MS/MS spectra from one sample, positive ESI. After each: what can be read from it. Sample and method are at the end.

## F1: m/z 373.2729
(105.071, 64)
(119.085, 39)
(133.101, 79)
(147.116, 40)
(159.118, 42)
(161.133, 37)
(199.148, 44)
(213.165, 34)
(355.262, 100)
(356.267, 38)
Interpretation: Composition C24H37O3+; not identified further. Elutes at 4.9 min.
Assigned peaks: m/z 355.262 C24H35O2+ loss of H2O; m/z 213.165 C16H21+; m/z 199.148 C15H19+; m/z 161.133 C12H17+; m/z 159.118 C12H15+; m/z 133.101 C10H13+; m/z 119.085 C9H11+
Candidates for C24H40O5 [M+H-2H2O]+, with the chance of each: 0.07 cholic acid, CC(CCC(=O)O)C1CCC2C3C(O)CC4CC(O)CCC4(C)C3CC(O)C12C; 0.04 3a,7a,14a-(OH)3-5b-cholanic acid, CC(CCC(=O)O)C1CCC2(O)C3C(O)CC4CC(O)CCC4(C)C3CCC12C; 0.89 none of these

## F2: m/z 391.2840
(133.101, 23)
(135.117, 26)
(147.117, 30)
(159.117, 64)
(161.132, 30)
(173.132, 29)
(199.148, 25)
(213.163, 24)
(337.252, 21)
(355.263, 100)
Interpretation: Ion C24H39O4+, likely [M+H]+ of C24H38O4; structure open. Class: Steroids and steroid derivatives. Elutes at 5.1 min.
Assigned peaks: m/z 355.263 C24H35O2+ loss of 2 H2O; m/z 337.252 C24H33O+ loss of 3 H2O; m/z 213.163 C16H21+; m/z 199.148 C15H19+; m/z 173.132 C13H17+; m/z 161.132 C12H17+; m/z 159.117 C12H15+; m/z 147.117 C11H15+; m/z 135.117 C10H15+; m/z 133.101 C10H13+
Candidates, with the chance of each: 0.16 CC(CCC(=O)O)C1CCC2C3CC(=O)C4CC(O)CCC4(C)C3CCC12C as [M+H]+; 0.06 3beta,7beta-Dihydroxychol-5-en-24-oic Acid, CC(CCC(=O)O)C1CCC2C3C(O)C=C4CC(O)CCC4(C)C3CCC12C as [M+H]+; 0.04 Muricholic acid, CC(CCC(=O)O)C1CCC2C3C(O)C(O)C4CC(O)CCC4(C)C3CCC12C as [M+H-H2O]+; 0.04 12alpha-hydroxy-3-oxo-5beta-cholan-24-oate, CC(CCC(=O)O)C1CCC2C3CCC4CC(=O)CCC4(C)C3CC(O)C12C as [M+H]+; 0.70 none of these

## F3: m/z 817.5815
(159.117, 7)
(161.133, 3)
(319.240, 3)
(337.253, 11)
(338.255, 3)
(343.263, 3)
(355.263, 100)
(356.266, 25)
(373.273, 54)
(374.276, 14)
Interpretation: Composition C48H81O10+; not identified further. Class: Steroids and steroid derivatives. Elutes at 5.1 min.
Assigned peaks: m/z 373.273 C24H37O3+; m/z 355.263 C24H35O2+; m/z 337.253 C24H33O+; m/z 159.117 C12H15+
Candidates for C24H40O5 [2M+H]+, with the chance of each: 0.30 cholic acid, CC(CCC(=O)O)C1CCC2C3C(O)CC4CC(O)CCC4(C)C3CC(O)C12C; 0.70 none of these

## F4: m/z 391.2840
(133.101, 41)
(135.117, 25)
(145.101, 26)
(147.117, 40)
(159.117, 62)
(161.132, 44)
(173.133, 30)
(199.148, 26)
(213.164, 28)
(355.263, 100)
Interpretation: Ion C24H39O4+, likely [M+H]+ of C24H38O4; structure open. Class: Steroids and steroid derivatives. Elutes at 5.1 min.
Assigned peaks: m/z 355.263 C24H35O2+ loss of 2 H2O; m/z 213.164 C16H21+; m/z 199.148 C15H19+; m/z 173.133 C13H17+; m/z 161.132 C12H17+; m/z 159.117 C12H15+; m/z 147.117 C11H15+; m/z 145.101 C11H13+; m/z 135.117 C10H15+; m/z 133.101 C10H13+
Candidates, with the chance of each: 0.16 CC(CCC(=O)O)C1CCC2C3CC(=O)C4CC(O)CCC4(C)C3CCC12C as [M+H]+; 0.06 3beta,7beta-Dihydroxychol-5-en-24-oic Acid, CC(CCC(=O)O)C1CCC2C3C(O)C=C4CC(O)CCC4(C)C3CCC12C as [M+H]+; 0.04 Muricholic acid, CC(CCC(=O)O)C1CCC2C3C(O)C(O)C4CC(O)CCC4(C)C3CCC12C as [M+H-H2O]+; 0.04 12alpha-hydroxy-3-oxo-5beta-cholan-24-oate, CC(CCC(=O)O)C1CCC2C3CCC4CC(=O)CCC4(C)C3CC(O)C12C as [M+H]+; 0.70 none of these

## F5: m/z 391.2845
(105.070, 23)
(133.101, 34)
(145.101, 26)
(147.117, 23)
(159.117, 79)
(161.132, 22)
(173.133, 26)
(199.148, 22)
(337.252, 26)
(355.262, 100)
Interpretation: Ion C24H39O4+, likely [M+H]+ of C24H38O4; structure open. Class: Steroids and steroid derivatives. Elutes at 5.2 min.
Assigned peaks: m/z 355.262 C24H35O2+ loss of 2 H2O; m/z 337.252 C24H33O+ loss of 3 H2O; m/z 199.148 C15H19+; m/z 173.133 C13H17+; m/z 161.132 C12H17+; m/z 159.117 C12H15+; m/z 147.117 C11H15+; m/z 145.101 C11H13+; m/z 133.101 C10H13+; m/z 105.070 C8H9+
Candidates, with the chance of each: 0.16 CC(CCC(=O)O)C1CCC2C3CC(=O)C4CC(O)CCC4(C)C3CCC12C as [M+H]+; 0.06 3beta,7beta-Dihydroxychol-5-en-24-oic Acid, CC(CCC(=O)O)C1CCC2C3C(O)C=C4CC(O)CCC4(C)C3CCC12C as [M+H]+; 0.04 Muricholic acid, CC(CCC(=O)O)C1CCC2C3C(O)C(O)C4CC(O)CCC4(C)C3CCC12C as [M+H-H2O]+; 0.04 12alpha-hydroxy-3-oxo-5beta-cholan-24-oate, CC(CCC(=O)O)C1CCC2C3CCC4CC(=O)CCC4(C)C3CC(O)C12C as [M+H]+; 0.70 none of these

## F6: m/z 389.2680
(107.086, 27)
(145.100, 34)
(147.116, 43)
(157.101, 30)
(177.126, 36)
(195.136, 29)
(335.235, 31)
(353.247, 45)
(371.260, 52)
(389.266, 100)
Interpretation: C24H36O4, [M+H]+: CC(CCC(=O)O)C1CCC2C3CC(=O)C4CC(=O)CCC4(C)C3CCC12C or an isomer (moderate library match). Elutes at 5.4 min.
Assigned peaks: m/z 389.266 C24H37O4+ (precursor); m/z 371.260 C24H35O3+ loss of H2O; m/z 353.247 C24H33O2+ loss of 2 H2O; m/z 335.235 C24H31O+ loss of 3 H2O; m/z 157.101 C12H13+; m/z 147.116 C11H15+; m/z 107.086 C8H11+

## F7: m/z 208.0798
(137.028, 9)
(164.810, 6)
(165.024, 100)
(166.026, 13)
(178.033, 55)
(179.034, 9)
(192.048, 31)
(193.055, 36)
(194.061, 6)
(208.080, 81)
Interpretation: Ion C11H14NOS+, likely [M+H]+ of C11H13NOS; structure open. Elutes at 5.5 min.
Assigned peaks: m/z 208.080 C11H14NOS+ (precursor); m/z 193.055 C10H11NOS+•; m/z 192.048 C10H10NOS+ loss of CH4; m/z 178.033 C9H8NOS+ loss of C2H6; m/z 165.024 C8H7NOS+•

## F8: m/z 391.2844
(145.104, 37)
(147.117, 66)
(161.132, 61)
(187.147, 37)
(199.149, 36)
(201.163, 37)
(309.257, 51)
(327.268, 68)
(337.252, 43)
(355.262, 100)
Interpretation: [M+H]+ of 12-Ketolithocholic acid (C24H38O4); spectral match. CC(CCC(=O)O)C1CCC2C3CCC4CC(O)CCC4(C)C3CC(=O)C12C Isomers are not excluded. Elutes at 5.7 min.
Assigned peaks: m/z 355.262 C24H35O2+ loss of 2 H2O; m/z 337.252 C24H33O+ loss of 3 H2O; m/z 327.268 C23H35O+ loss of CH2O2 + H2O; m/z 309.257 C23H33+ loss of CH6O4; m/z 201.163 C15H21+; m/z 199.149 C15H19+; m/z 161.132 C12H17+; m/z 147.117 C11H15+

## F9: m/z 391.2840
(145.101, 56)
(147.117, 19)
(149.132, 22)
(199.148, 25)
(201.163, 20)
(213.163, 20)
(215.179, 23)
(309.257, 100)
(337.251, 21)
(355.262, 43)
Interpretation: Putatively 12-Ketolithocholic acid (C24H38O4, [M+H]+): CC(CCC(=O)O)C1CCC2C3CCC4CC(O)CCC4(C)C3CC(=O)C12C. Elutes at 5.9 min.
Assigned peaks: m/z 355.262 C24H35O2+ loss of 2 H2O; m/z 337.251 C24H33O+ loss of 3 H2O; m/z 309.257 C23H33+ loss of CH6O4; m/z 215.179 C16H23+; m/z 213.163 C16H21+; m/z 201.163 C15H21+; m/z 199.148 C15H19+; m/z 149.132 C11H17+; m/z 147.117 C11H15+; m/z 145.101 C11H13+

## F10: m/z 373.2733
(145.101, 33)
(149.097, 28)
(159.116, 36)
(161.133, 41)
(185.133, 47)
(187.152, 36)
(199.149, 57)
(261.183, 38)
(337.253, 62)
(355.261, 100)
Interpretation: Composition C24H37O3+; not identified further. Class: Steroids and steroid derivatives. Elutes at 6.1 min.
Assigned peaks: m/z 355.261 C24H35O2+ loss of H2O; m/z 337.253 C24H33O+ loss of 2 H2O; m/z 199.149 C15H19+; m/z 185.133 C14H17+; m/z 161.133 C12H17+; m/z 159.116 C12H15+; m/z 149.097 C10H13O+; m/z 145.101 C11H13+

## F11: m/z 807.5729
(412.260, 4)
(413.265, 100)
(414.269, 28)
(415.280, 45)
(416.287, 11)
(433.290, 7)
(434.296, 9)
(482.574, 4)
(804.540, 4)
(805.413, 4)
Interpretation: Composition C48H80NaO8+; not identified further. Class: Steroids and steroid derivatives. Elutes at 6.3 min.
Assigned peaks: m/z 415.280 C24H40NaO4+; m/z 413.265 C24H38NaO4+
Candidates for C24H40O4 [2M+Na]+, with the chance of each: 0.12 ChenoDeoxyCholic acid, CC(CCC(=O)O)C1CCC2C3C(O)CC4CC(O)CCC4(C)C3CCC12C; 0.09 Hyodeoxycholic acid, CC(CCC(=O)O)C1CCC2C3CC(O)C4CC(O)CCC4(C)C3CCC12C; 0.07 CC(CCC(=O)O)C1CCC2C3CCC4CC(O)CCC4(C)C3C(O)CC12C; 0.03 Isodeoxycholic acid, CC(CCC(=O)O)C1CCC2C3C(O)CC4CCCCC4(C)C3CC(O)C12C; 0.69 none of these

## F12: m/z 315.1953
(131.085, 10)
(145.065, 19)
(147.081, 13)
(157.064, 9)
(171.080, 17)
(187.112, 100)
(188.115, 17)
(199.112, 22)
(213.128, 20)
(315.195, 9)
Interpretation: [M+H]+ of 1,4a-dimethyl-9-oxo-7-propan-2-yl-3,4,10,10a-tetrahydro-2H-phenanthrene-1-carboxylic acid (C20H26O3); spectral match. CC(C)c1ccc2c(c1)C(=O)CC1C(C)(C(=O)O)CCCC21C A positional isomer or stereoisomer could give the same spectrum. Elutes at 6.6 min.
Assigned peaks: m/z 315.195 C20H27O3+ (precursor); m/z 213.128 C15H17O+; m/z 199.112 C14H15O+; m/z 187.112 C13H15O+; m/z 171.080 C12H11O+; m/z 157.064 C11H9O+; m/z 147.081 C10H11O+; m/z 145.065 C10H9O+; m/z 131.085 C10H11+

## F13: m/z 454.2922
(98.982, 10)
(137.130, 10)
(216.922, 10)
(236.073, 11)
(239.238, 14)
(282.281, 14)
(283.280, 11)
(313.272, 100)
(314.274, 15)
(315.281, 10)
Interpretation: lysophosphatidylethanolamine; LPE 16:0; C21H44NO7P; [M+H]+. Elutes at 6.6 min.
Assigned peaks: m/z 313.272 C19H37O3+; m/z 239.238 C16H31O+

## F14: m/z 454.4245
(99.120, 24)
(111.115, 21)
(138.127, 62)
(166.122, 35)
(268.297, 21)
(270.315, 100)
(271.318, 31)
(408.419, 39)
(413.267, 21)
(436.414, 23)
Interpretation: Composition C28H56NO3+; not identified further. Elutes at 9.6 min.
Assigned peaks: m/z 436.414 C28H54NO2+ loss of H2O; m/z 408.419 C27H54NO+ loss of CH2O2; m/z 270.315 C18H40N+; m/z 166.122 C10H16NO+; m/z 138.127 C9H16N+
Candidates for C28H55NO3 [M+H]+, with the chance of each: 0.49 10-(octadecylamino)-10-oxodecanoic acid, CCCCCCCCCCCCCCCCCCNC(=O)CCCCCCCCC(=O)O; 0.51 none of these

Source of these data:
Organism: Rattus norvegicus
Acquired on: maXis
Run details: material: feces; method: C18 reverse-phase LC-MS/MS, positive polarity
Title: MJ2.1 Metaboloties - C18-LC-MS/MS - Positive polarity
